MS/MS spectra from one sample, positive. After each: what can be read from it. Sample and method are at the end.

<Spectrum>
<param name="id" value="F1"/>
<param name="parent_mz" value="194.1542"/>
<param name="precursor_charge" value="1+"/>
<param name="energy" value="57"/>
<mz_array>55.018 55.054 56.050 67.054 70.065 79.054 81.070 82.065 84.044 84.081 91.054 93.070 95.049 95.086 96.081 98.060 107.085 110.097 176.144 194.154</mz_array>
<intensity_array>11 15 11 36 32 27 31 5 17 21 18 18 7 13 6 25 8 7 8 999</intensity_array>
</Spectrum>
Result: Ion C12H20NO+, likely [M+H]+ of C12H19NO; structure open. (p = 0.86). Elutes at 3.2 min.
Chance of each structure for C12H19NO [M+H]+: 0.15 1-azatricyclo[7.3.1.05,13]tridecan-2-one, O=C1CCC2CCCC3CCCN1C32 | 0.06 4-methyl-9-azatricyclo[7.3.0.03,5]dodecan-8-one, CC1C2CCC(=O)N3CCCC3CC12 | 0.05 C=CCC1CCCC(=O)N2CCCC12 | 0.74 other
Peak formulas, by exact mass: 55.018 = C3H3O+ | 55.054 = C4H7+ | 56.050 = C3H6N+ | 67.054 = C5H7+ | 70.065 = C4H8N+ | 79.054 = C6H7+ | 81.070 = C6H9+ | 82.065 = C5H8N+ | 84.044 = C4H6NO+ | 84.081 = C5H10N+ | 91.054 = C7H7+ | 93.070 = C7H9+ | 95.049 = C6H7O+ loss of C6H13N | 95.086 = C7H11+ loss of C5H9NO | 96.081 = C6H10N+ loss of C6H10O | 98.060 = C5H8NO+ loss of C7H12 | 107.085 = C8H11+ loss of C4H9NO | 110.097 = C7H12N+ loss of C5H8O | 176.144 = C12H18N+ loss of H2O | 194.154 = precursor

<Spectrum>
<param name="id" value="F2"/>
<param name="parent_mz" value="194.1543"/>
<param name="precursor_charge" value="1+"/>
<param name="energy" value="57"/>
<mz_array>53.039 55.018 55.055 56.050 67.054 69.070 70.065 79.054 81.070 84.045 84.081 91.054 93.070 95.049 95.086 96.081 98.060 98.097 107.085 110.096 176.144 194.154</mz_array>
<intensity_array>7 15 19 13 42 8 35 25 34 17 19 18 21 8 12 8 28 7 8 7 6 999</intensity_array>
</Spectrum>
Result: Ion C12H20NO+, likely [M+H]+ of C12H19NO; structure open. (p = 0.86). Elutes at 3.3 min.
Chance of each structure for C12H19NO [M+H]+: 0.15 1-azatricyclo[7.3.1.05,13]tridecan-2-one, O=C1CCC2CCCC3CCCN1C32 | 0.06 4-methyl-9-azatricyclo[7.3.0.03,5]dodecan-8-one, CC1C2CCC(=O)N3CCCC3CC12 | 0.05 C=CCC1CCCC(=O)N2CCCC12 | 0.74 other
Peak formulas, by exact mass: 53.039 = C4H5+ | 55.018 = C3H3O+ | 55.055 = C4H7+ | 56.050 = C3H6N+ | 67.054 = C5H7+ | 69.070 = C5H9+ | 70.065 = C4H8N+ | 79.054 = C6H7+ | 81.070 = C6H9+ | 84.045 = C4H6NO+ | 84.081 = C5H10N+ | 91.054 = C7H7+ | 93.070 = C7H9+ | 95.049 = C6H7O+ loss of C6H13N | 95.086 = C7H11+ loss of C5H9NO | 96.081 = C6H10N+ loss of C6H10O | 98.060 = C5H8NO+ loss of C7H12 | 98.097 = C6H12N+ loss of C6H8O | 107.085 = C8H11+ loss of C4H9NO | 110.096 = C7H12N+ loss of C5H8O | 176.144 = C12H18N+ loss of H2O | 194.154 = precursor

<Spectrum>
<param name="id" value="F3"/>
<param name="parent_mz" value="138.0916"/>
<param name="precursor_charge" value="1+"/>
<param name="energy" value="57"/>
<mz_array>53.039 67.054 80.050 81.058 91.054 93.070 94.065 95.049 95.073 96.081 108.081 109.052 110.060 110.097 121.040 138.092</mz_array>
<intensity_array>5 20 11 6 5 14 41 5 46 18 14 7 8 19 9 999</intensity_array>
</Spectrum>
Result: Ion C8H12NO+, likely [M+H]+ of C8H11NO; structure open. (p = 0.98). Elutes at 3.3 min.
Peak formulas, by exact mass: 53.039 = C4H5+ loss of C4H7NO | 67.054 = C5H7+ loss of C3H5NO | 80.050 = C5H6N+ loss of C3H6O | 91.054 = C7H7+ loss of CH5NO | 93.070 = C7H9+ loss of CH3NO | 94.065 = C6H8N+ loss of C2H4O | 95.049 = C6H7O+ loss of C2H5N | 96.081 = C6H10N+ loss of C2H2O | 108.081 = C7H10N+ loss of CH2O | 109.052 = C6H7NO+• | 110.060 = C6H8NO+ loss of C2H4 | 110.097 = C7H12N+ loss of CO | 138.092 = precursor

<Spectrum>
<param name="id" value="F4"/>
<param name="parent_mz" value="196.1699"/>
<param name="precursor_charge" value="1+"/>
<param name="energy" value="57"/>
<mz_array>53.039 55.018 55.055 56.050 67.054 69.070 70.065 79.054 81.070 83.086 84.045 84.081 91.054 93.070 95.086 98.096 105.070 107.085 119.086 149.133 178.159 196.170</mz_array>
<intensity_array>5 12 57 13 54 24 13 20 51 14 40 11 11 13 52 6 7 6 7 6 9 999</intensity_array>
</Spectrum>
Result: Ion C12H22NO+, likely [M+H]+ of C12H21NO; structure open. (p = 0.75). Elutes at 3.4 min.
Chance of each structure for C12H21NO [M+H]+: 0.16 5-[(E)-oct-1-enyl]pyrrolidin-2-one, CCCCCCC=CC1CCC(=O)N1 | 0.84 other
Peak formulas, by exact mass: 53.039 = C4H5+ | 55.018 = C3H3O+ | 55.055 = C4H7+ | 56.050 = C3H6N+ | 67.054 = C5H7+ | 69.070 = C5H9+ | 70.065 = C4H8N+ | 79.054 = C6H7+ | 81.070 = C6H9+ | 83.086 = C6H11+ | 84.045 = C4H6NO+ | 84.081 = C5H10N+ | 91.054 = C7H7+ | 93.070 = C7H9+ | 95.086 = C7H11+ | 98.096 = C6H12N+ loss of C6H10O | 105.070 = C8H9+ loss of C4H13NO | 107.085 = C8H11+ loss of C4H11NO | 119.086 = C9H11+ loss of C3H11NO | 149.133 = C11H17+ loss of CH5NO | 178.159 = C12H20N+ loss of H2O | 196.170 = precursor

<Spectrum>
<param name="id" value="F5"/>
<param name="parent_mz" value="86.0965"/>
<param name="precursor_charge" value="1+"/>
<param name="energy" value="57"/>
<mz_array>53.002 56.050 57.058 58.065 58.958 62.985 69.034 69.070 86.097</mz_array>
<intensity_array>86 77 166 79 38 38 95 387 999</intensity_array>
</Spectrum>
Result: Ion formula C5H12N+; adduct and structure open. (p = 1.00). Elutes at 3.1 min.
Peak formulas, by exact mass: 56.050 = C3H6N+ loss of C2H6 | 58.065 = C3H8N+ loss of C2H4 | 69.070 = C5H9+ loss of NH3 | 86.097 = precursor

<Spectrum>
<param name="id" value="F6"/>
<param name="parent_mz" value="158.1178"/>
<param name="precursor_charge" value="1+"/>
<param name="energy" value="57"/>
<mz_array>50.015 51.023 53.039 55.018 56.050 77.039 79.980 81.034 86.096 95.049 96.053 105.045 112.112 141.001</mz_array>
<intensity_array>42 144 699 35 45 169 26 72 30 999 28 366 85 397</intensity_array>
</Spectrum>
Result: Ion formula C8H16NO2+; adduct and structure open. (p = 0.98). Elutes at 3.2 min.
Peak formulas, by exact mass: 51.023 = C4H3+ | 53.039 = C4H5+ | 56.050 = C3H6N+ | 77.039 = C6H5+ loss of C2H11NO2 | 81.034 = C5H5O+ loss of C3H11NO | 95.049 = C6H7O+ loss of C2H9NO | 112.112 = C7H14N+ loss of CH2O2

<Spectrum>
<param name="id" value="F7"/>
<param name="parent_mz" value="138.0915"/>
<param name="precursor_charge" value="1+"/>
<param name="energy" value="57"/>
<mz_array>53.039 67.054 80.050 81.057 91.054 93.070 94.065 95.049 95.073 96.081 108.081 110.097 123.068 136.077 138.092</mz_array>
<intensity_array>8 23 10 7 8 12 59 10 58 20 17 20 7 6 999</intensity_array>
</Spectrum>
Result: Ion C8H12NO+, likely [M+H]+ of C8H11NO; structure open. (p = 0.99). Elutes at 3.1 min.
Peak formulas, by exact mass: 53.039 = C4H5+ loss of C4H7NO | 67.054 = C5H7+ loss of C3H5NO | 80.050 = C5H6N+ loss of C3H6O | 91.054 = C7H7+ loss of CH5NO | 93.070 = C7H9+ loss of CH3NO | 94.065 = C6H8N+ loss of C2H4O | 95.049 = C6H7O+ loss of C2H5N | 96.081 = C6H10N+ loss of C2H2O | 108.081 = C7H10N+ loss of CH2O | 110.097 = C7H12N+ loss of CO | 123.068 = C7H9NO+• | 138.092 = precursor

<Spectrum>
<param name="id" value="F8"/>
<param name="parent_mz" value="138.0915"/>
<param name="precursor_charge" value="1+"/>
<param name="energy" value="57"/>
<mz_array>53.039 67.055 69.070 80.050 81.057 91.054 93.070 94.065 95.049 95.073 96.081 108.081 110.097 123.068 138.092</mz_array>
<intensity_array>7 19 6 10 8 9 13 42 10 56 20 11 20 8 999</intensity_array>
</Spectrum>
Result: Ion C8H12NO+, likely [M+H]+ of C8H11NO; structure open. (p = 0.99). Elutes at 3.3 min.
Peak formulas, by exact mass: 53.039 = C4H5+ loss of C4H7NO | 67.055 = C5H7+ loss of C3H5NO | 69.070 = C5H9+ loss of C3H3NO | 80.050 = C5H6N+ loss of C3H6O | 91.054 = C7H7+ loss of CH5NO | 93.070 = C7H9+ loss of CH3NO | 94.065 = C6H8N+ loss of C2H4O | 95.049 = C6H7O+ loss of C2H5N | 96.081 = C6H10N+ loss of C2H2O | 108.081 = C7H10N+ loss of CH2O | 110.097 = C7H12N+ loss of CO | 123.068 = C7H9NO+• | 138.092 = precursor

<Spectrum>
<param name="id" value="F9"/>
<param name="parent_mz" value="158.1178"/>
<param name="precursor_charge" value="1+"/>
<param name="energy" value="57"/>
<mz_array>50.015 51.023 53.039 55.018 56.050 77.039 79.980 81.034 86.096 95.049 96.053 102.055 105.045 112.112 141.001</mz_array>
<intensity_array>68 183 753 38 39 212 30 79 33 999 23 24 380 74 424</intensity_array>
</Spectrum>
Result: Ion formula C8H16NO2+; adduct and structure open. (p = 0.98). Elutes at 3.0 min.
Peak formulas, by exact mass: 51.023 = C4H3+ | 53.039 = C4H5+ | 77.039 = C6H5+ loss of C2H11NO2 | 81.034 = C5H5O+ loss of C3H11NO | 95.049 = C6H7O+ loss of C2H9NO | 112.112 = C7H14N+ loss of CH2O2

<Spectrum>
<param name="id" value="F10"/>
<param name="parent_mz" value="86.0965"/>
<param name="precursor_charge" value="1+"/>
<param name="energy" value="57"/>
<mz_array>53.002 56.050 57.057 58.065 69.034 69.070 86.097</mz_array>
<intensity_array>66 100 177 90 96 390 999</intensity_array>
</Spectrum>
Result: Ion formula C5H12N+; adduct and structure open. (p = 1.00). Elutes at 3.3 min.
Peak formulas, by exact mass: 56.050 = C3H6N+ loss of C2H6 | 58.065 = C3H8N+ loss of C2H4 | 69.070 = C5H9+ loss of NH3 | 86.097 = precursor

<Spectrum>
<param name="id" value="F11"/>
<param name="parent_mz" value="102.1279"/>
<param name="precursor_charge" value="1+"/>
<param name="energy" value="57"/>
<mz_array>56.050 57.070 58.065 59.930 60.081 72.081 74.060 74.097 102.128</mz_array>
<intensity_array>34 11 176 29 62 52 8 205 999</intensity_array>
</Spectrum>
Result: Ion C6H16N+, likely [M+H]+ of C6H15N; structure open. Class: Organonitrogen compounds. (p = 0.90). Elutes at 3.3 min.
Chance of each structure for C6H15N [M+H]+: 0.44 Triethylamine, CCN(CC)CC | 0.56 other
Peak formulas, by exact mass: 57.070 = C4H9+ loss of C2H7N | 58.065 = C3H8N+ loss of C3H8 | 60.081 = C3H10N+ loss of C3H6 | 72.081 = C4H10N+ loss of C2H6 | 74.097 = C4H12N+ loss of C2H4 | 102.128 = precursor

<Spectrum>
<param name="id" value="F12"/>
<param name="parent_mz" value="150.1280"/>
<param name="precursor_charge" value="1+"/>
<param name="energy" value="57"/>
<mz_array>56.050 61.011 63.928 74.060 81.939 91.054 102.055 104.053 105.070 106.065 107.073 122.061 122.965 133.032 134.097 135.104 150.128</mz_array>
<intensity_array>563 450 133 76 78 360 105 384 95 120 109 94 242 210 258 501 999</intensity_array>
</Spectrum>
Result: Ion formula C10H16N+; adduct and structure open. (p = 0.97). Elutes at 3.1 min.
Peak formulas, by exact mass: 56.050 = C3H6N+ loss of C7H10 | 91.054 = C7H7+ loss of C3H9N | 105.070 = C8H9+ loss of C2H7N | 106.065 = C7H8N+ loss of C3H8 | 107.073 = C7H9N+• | 134.097 = C9H12N+ loss of CH4 | 135.104 = C9H13N+• | 150.128 = precursor

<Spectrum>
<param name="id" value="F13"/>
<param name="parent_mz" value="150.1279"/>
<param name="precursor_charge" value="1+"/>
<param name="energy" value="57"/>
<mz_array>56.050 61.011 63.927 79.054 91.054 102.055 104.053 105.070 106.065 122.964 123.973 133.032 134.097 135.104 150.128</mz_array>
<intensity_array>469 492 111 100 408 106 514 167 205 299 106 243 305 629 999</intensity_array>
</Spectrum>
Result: Ion formula C10H16N+; adduct and structure open. (p = 0.97). Elutes at 3.0 min.
Peak formulas, by exact mass: 56.050 = C3H6N+ loss of C7H10 | 79.054 = C6H7+ loss of C4H9N | 91.054 = C7H7+ loss of C3H9N | 105.070 = C8H9+ loss of C2H7N | 106.065 = C7H8N+ loss of C3H8 | 134.097 = C9H12N+ loss of CH4 | 135.104 = C9H13N+• | 150.128 = precursor

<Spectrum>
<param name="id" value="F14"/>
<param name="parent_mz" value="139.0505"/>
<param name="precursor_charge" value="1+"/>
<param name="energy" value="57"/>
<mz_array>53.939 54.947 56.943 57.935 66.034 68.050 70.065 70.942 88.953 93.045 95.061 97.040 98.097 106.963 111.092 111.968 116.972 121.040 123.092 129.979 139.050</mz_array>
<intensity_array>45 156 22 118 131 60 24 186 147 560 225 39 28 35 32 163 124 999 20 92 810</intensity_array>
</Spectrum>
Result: Ion C6H7N2O2+, likely [M+H]+ of C6H6N2O2; structure open. (p = 0.98). Elutes at 3.4 min.
Chance of each structure for C6H6N2O2 [M+H]+: 0.19 Urocanic acid, O=C(O)C=Cc1cnc[nH]1 | 0.04 2-methanimidoyl-1H-pyrrole-3-carboxylic acid, N=Cc1[nH]ccc1C(=O)O | 0.03 2-aminonicotinic acid, Nc1ncccc1C(=O)O | 0.74 other
Peak formulas, by exact mass: 66.034 = C4H4N+ loss of C2H3NO2 | 68.050 = C4H6N+ loss of C2HNO2 | 93.045 = C5H5N2+ loss of CH2O2 | 95.061 = C5H7N2+ loss of CO2 | 121.040 = C6H5N2O+ loss of H2O | 139.050 = precursor

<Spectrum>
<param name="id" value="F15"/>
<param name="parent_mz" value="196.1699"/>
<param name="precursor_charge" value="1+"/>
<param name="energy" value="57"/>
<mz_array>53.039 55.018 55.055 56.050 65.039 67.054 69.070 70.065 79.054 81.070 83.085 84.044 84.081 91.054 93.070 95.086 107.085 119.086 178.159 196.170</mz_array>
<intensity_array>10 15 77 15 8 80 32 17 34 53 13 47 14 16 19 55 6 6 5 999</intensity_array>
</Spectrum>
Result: Ion C12H22NO+, likely [M+H]+ of C12H21NO; structure open. (p = 0.75). Elutes at 3.2 min.
Chance of each structure for C12H21NO [M+H]+: 0.17 5-[(E)-oct-1-enyl]pyrrolidin-2-one, CCCCCCC=CC1CCC(=O)N1 | 0.83 other
Peak formulas, by exact mass: 53.039 = C4H5+ | 55.018 = C3H3O+ | 55.055 = C4H7+ | 56.050 = C3H6N+ | 65.039 = C5H5+ | 67.054 = C5H7+ | 69.070 = C5H9+ | 70.065 = C4H8N+ | 79.054 = C6H7+ | 81.070 = C6H9+ | 83.085 = C6H11+ | 84.044 = C4H6NO+ | 84.081 = C5H10N+ | 91.054 = C7H7+ | 93.070 = C7H9+ | 95.086 = C7H11+ | 107.085 = C8H11+ loss of C4H11NO | 119.086 = C9H11+ loss of C3H11NO | 178.159 = C12H20N+ loss of H2O | 196.170 = precursor

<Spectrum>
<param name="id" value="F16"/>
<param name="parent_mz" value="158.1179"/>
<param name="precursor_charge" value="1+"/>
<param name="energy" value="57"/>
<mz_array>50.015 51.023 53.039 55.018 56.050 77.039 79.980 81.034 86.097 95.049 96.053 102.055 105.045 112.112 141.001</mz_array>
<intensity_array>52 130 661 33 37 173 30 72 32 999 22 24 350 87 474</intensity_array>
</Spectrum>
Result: Ion formula C8H16NO2+; adduct and structure open. (p = 0.98). Elutes at 3.4 min.
Peak formulas, by exact mass: 51.023 = C4H3+ | 53.039 = C4H5+ | 77.039 = C6H5+ loss of C2H11NO2 | 81.034 = C5H5O+ loss of C3H11NO | 95.049 = C6H7O+ loss of C2H9NO | 112.112 = C7H14N+ loss of CH2O2

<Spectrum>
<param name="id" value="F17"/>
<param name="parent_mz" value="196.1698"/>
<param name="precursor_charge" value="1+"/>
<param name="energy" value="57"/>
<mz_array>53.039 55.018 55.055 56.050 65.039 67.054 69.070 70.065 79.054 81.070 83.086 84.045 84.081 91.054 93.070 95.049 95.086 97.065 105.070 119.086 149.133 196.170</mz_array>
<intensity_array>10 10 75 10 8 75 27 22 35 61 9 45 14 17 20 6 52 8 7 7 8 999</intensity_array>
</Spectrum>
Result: Ion C12H22NO+, likely [M+H]+ of C12H21NO; structure open. (p = 0.75). Elutes at 3.1 min.
Chance of each structure for C12H21NO [M+H]+: 0.16 5-[(E)-oct-1-enyl]pyrrolidin-2-one, CCCCCCC=CC1CCC(=O)N1 | 0.84 other
Peak formulas, by exact mass: 53.039 = C4H5+ | 55.018 = C3H3O+ | 55.055 = C4H7+ | 56.050 = C3H6N+ | 65.039 = C5H5+ | 67.054 = C5H7+ | 69.070 = C5H9+ | 70.065 = C4H8N+ | 79.054 = C6H7+ | 81.070 = C6H9+ | 83.086 = C6H11+ | 84.045 = C4H6NO+ | 84.081 = C5H10N+ | 91.054 = C7H7+ | 93.070 = C7H9+ | 95.049 = C6H7O+ | 95.086 = C7H11+ | 97.065 = C6H9O+ loss of C6H13N | 105.070 = C8H9+ loss of C4H13NO | 119.086 = C9H11+ loss of C3H11NO | 149.133 = C11H17+ loss of CH5NO | 196.170 = precursor

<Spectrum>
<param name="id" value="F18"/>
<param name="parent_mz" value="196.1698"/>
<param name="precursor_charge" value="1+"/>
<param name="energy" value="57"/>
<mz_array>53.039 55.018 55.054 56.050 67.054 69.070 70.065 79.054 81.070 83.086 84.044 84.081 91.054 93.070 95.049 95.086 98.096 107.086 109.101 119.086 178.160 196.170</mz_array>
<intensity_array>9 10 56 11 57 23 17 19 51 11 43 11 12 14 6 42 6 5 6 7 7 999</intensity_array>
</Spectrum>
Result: Ion C12H22NO+, likely [M+H]+ of C12H21NO; structure open. (p = 0.74). Elutes at 3.2 min.
Chance of each structure for C12H21NO [M+H]+: 0.16 5-[(E)-oct-1-enyl]pyrrolidin-2-one, CCCCCCC=CC1CCC(=O)N1 | 0.84 other
Peak formulas, by exact mass: 53.039 = C4H5+ | 55.018 = C3H3O+ | 55.054 = C4H7+ | 56.050 = C3H6N+ | 67.054 = C5H7+ | 69.070 = C5H9+ | 70.065 = C4H8N+ | 79.054 = C6H7+ | 81.070 = C6H9+ | 83.086 = C6H11+ | 84.044 = C4H6NO+ | 84.081 = C5H10N+ | 91.054 = C7H7+ | 93.070 = C7H9+ | 95.049 = C6H7O+ | 95.086 = C7H11+ | 98.096 = C6H12N+ loss of C6H10O | 107.086 = C8H11+ loss of C4H11NO | 109.101 = C8H13+ loss of C4H9NO | 119.086 = C9H11+ loss of C3H11NO | 178.160 = C12H20N+ loss of H2O | 196.170 = precursor

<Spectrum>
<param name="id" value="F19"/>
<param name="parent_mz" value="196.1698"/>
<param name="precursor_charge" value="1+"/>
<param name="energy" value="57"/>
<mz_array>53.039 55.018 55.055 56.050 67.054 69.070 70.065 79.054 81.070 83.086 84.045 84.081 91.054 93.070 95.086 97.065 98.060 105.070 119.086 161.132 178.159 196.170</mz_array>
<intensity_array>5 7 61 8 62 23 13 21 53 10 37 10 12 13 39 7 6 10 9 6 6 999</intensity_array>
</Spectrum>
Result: Ion C12H22NO+, likely [M+H]+ of C12H21NO; structure open. (p = 0.74). Elutes at 3.3 min.
Chance of each structure for C12H21NO [M+H]+: 0.16 5-[(E)-oct-1-enyl]pyrrolidin-2-one, CCCCCCC=CC1CCC(=O)N1 | 0.84 other
Peak formulas, by exact mass: 53.039 = C4H5+ | 55.018 = C3H3O+ | 55.055 = C4H7+ | 56.050 = C3H6N+ | 67.054 = C5H7+ | 69.070 = C5H9+ | 70.065 = C4H8N+ | 79.054 = C6H7+ | 81.070 = C6H9+ | 83.086 = C6H11+ | 84.045 = C4H6NO+ | 84.081 = C5H10N+ | 91.054 = C7H7+ | 93.070 = C7H9+ | 95.086 = C7H11+ | 97.065 = C6H9O+ loss of C6H13N | 98.060 = C5H8NO+ loss of C7H14 | 105.070 = C8H9+ loss of C4H13NO | 119.086 = C9H11+ loss of C3H11NO | 178.159 = C12H20N+ loss of H2O | 196.170 = precursor

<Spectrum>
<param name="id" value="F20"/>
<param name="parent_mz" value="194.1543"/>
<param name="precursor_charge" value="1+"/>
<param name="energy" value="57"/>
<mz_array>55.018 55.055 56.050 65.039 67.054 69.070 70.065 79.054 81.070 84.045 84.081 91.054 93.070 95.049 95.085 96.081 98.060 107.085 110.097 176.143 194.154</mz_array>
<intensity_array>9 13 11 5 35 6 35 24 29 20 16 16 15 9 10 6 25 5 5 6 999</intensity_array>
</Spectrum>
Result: Ion C12H20NO+, likely [M+H]+ of C12H19NO; structure open. (p = 0.86). Elutes at 3.4 min.
Chance of each structure for C12H19NO [M+H]+: 0.15 1-azatricyclo[7.3.1.05,13]tridecan-2-one, O=C1CCC2CCCC3CCCN1C32 | 0.06 4-methyl-9-azatricyclo[7.3.0.03,5]dodecan-8-one, CC1C2CCC(=O)N3CCCC3CC12 | 0.05 C=CCC1CCCC(=O)N2CCCC12 | 0.74 other
Peak formulas, by exact mass: 55.018 = C3H3O+ | 55.055 = C4H7+ | 56.050 = C3H6N+ | 65.039 = C5H5+ | 67.054 = C5H7+ | 69.070 = C5H9+ | 70.065 = C4H8N+ | 79.054 = C6H7+ | 81.070 = C6H9+ | 84.045 = C4H6NO+ | 84.081 = C5H10N+ | 91.054 = C7H7+ | 93.070 = C7H9+ | 95.049 = C6H7O+ loss of C6H13N | 95.085 = C7H11+ loss of C5H9NO | 96.081 = C6H10N+ loss of C6H10O | 98.060 = C5H8NO+ loss of C7H12 | 107.085 = C8H11+ loss of C4H9NO | 110.097 = C7H12N+ loss of C5H8O | 176.143 = C12H18N+ loss of H2O | 194.154 = precursor

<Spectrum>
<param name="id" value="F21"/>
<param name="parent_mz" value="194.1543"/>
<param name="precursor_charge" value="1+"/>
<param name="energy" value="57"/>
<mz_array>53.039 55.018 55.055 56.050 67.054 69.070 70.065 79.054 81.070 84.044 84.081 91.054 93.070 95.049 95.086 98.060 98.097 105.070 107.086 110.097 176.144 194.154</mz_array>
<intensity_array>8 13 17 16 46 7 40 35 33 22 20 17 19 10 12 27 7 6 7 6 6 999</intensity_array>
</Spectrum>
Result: Ion C12H20NO+, likely [M+H]+ of C12H19NO; structure open. (p = 0.86). Elutes at 3.2 min.
Chance of each structure for C12H19NO [M+H]+: 0.15 1-azatricyclo[7.3.1.05,13]tridecan-2-one, O=C1CCC2CCCC3CCCN1C32 | 0.06 4-methyl-9-azatricyclo[7.3.0.03,5]dodecan-8-one, CC1C2CCC(=O)N3CCCC3CC12 | 0.05 C=CCC1CCCC(=O)N2CCCC12 | 0.74 other
Peak formulas, by exact mass: 53.039 = C4H5+ | 55.018 = C3H3O+ | 55.055 = C4H7+ | 56.050 = C3H6N+ | 67.054 = C5H7+ | 69.070 = C5H9+ | 70.065 = C4H8N+ | 79.054 = C6H7+ | 81.070 = C6H9+ | 84.044 = C4H6NO+ | 84.081 = C5H10N+ | 91.054 = C7H7+ | 93.070 = C7H9+ | 95.049 = C6H7O+ loss of C6H13N | 95.086 = C7H11+ loss of C5H9NO | 98.060 = C5H8NO+ loss of C7H12 | 98.097 = C6H12N+ loss of C6H8O | 105.070 = C8H9+ loss of C4H11NO | 107.086 = C8H11+ loss of C4H9NO | 110.097 = C7H12N+ loss of C5H8O | 176.144 = C12H18N+ loss of H2O | 194.154 = precursor

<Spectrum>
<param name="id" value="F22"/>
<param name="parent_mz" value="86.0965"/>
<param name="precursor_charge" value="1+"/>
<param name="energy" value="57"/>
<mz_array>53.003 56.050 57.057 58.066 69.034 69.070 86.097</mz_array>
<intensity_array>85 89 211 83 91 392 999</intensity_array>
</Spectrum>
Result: Ion formula C5H12N+; adduct and structure open. (p = 1.00). Elutes at 3.3 min.
Peak formulas, by exact mass: 56.050 = C3H6N+ loss of C2H6 | 58.066 = C3H8N+ loss of C2H4 | 69.070 = C5H9+ loss of NH3 | 86.097 = precursor

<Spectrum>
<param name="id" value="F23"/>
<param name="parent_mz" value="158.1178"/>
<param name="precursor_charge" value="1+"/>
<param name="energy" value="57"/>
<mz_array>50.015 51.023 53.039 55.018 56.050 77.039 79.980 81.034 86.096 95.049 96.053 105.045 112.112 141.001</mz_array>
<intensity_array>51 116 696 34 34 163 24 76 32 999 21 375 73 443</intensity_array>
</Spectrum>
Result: Ion formula C8H16NO2+; adduct and structure open. (p = 0.98). Elutes at 3.3 min.
Peak formulas, by exact mass: 51.023 = C4H3+ | 53.039 = C4H5+ | 77.039 = C6H5+ loss of C2H11NO2 | 81.034 = C5H5O+ loss of C3H11NO | 95.049 = C6H7O+ loss of C2H9NO | 112.112 = C7H14N+ loss of CH2O2

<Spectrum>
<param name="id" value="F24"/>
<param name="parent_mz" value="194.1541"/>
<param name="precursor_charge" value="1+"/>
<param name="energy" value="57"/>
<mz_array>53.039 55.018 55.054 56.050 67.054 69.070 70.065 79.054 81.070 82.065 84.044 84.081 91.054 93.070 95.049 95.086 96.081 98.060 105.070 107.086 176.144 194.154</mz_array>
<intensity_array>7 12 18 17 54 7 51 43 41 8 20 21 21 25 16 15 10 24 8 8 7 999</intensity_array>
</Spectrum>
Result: Ion C12H20NO+, likely [M+H]+ of C12H19NO; structure open. (p = 0.86). Elutes at 3.1 min.
Chance of each structure for C12H19NO [M+H]+: 0.15 1-azatricyclo[7.3.1.05,13]tridecan-2-one, O=C1CCC2CCCC3CCCN1C32 | 0.06 4-methyl-9-azatricyclo[7.3.0.03,5]dodecan-8-one, CC1C2CCC(=O)N3CCCC3CC12 | 0.05 C=CCC1CCCC(=O)N2CCCC12 | 0.74 other
Peak formulas, by exact mass: 53.039 = C4H5+ | 55.018 = C3H3O+ | 55.054 = C4H7+ | 56.050 = C3H6N+ | 67.054 = C5H7+ | 69.070 = C5H9+ | 70.065 = C4H8N+ | 79.054 = C6H7+ | 81.070 = C6H9+ | 82.065 = C5H8N+ | 84.044 = C4H6NO+ | 84.081 = C5H10N+ | 91.054 = C7H7+ | 93.070 = C7H9+ | 95.049 = C6H7O+ loss of C6H13N | 95.086 = C7H11+ loss of C5H9NO | 96.081 = C6H10N+ loss of C6H10O | 98.060 = C5H8NO+ loss of C7H12 | 105.070 = C8H9+ loss of C4H11NO | 107.086 = C8H11+ loss of C4H9NO | 176.144 = C12H18N+ loss of H2O | 194.154 = precursor

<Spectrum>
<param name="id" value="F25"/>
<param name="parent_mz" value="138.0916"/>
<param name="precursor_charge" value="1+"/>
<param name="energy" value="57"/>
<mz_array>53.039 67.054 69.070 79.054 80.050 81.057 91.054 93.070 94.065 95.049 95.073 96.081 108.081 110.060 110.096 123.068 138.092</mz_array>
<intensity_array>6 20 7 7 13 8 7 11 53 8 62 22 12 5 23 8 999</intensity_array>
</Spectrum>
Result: Ion C8H12NO+, likely [M+H]+ of C8H11NO; structure open. (p = 0.99). Elutes at 3.0 min.
Peak formulas, by exact mass: 53.039 = C4H5+ loss of C4H7NO | 67.054 = C5H7+ loss of C3H5NO | 69.070 = C5H9+ loss of C3H3NO | 79.054 = C6H7+ loss of C2H5NO | 80.050 = C5H6N+ loss of C3H6O | 91.054 = C7H7+ loss of CH5NO | 93.070 = C7H9+ loss of CH3NO | 94.065 = C6H8N+ loss of C2H4O | 95.049 = C6H7O+ loss of C2H5N | 96.081 = C6H10N+ loss of C2H2O | 108.081 = C7H10N+ loss of CH2O | 110.060 = C6H8NO+ loss of C2H4 | 110.096 = C7H12N+ loss of CO | 123.068 = C7H9NO+• | 138.092 = precursor

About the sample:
Study organism: Eggerthella lenta
Mass spectrometer: Thermo Q Exactive HF hybrid Orbitrap
Run details: time point: TP4; arg group: HR; sample: HR_2243_TP4i_3
Title: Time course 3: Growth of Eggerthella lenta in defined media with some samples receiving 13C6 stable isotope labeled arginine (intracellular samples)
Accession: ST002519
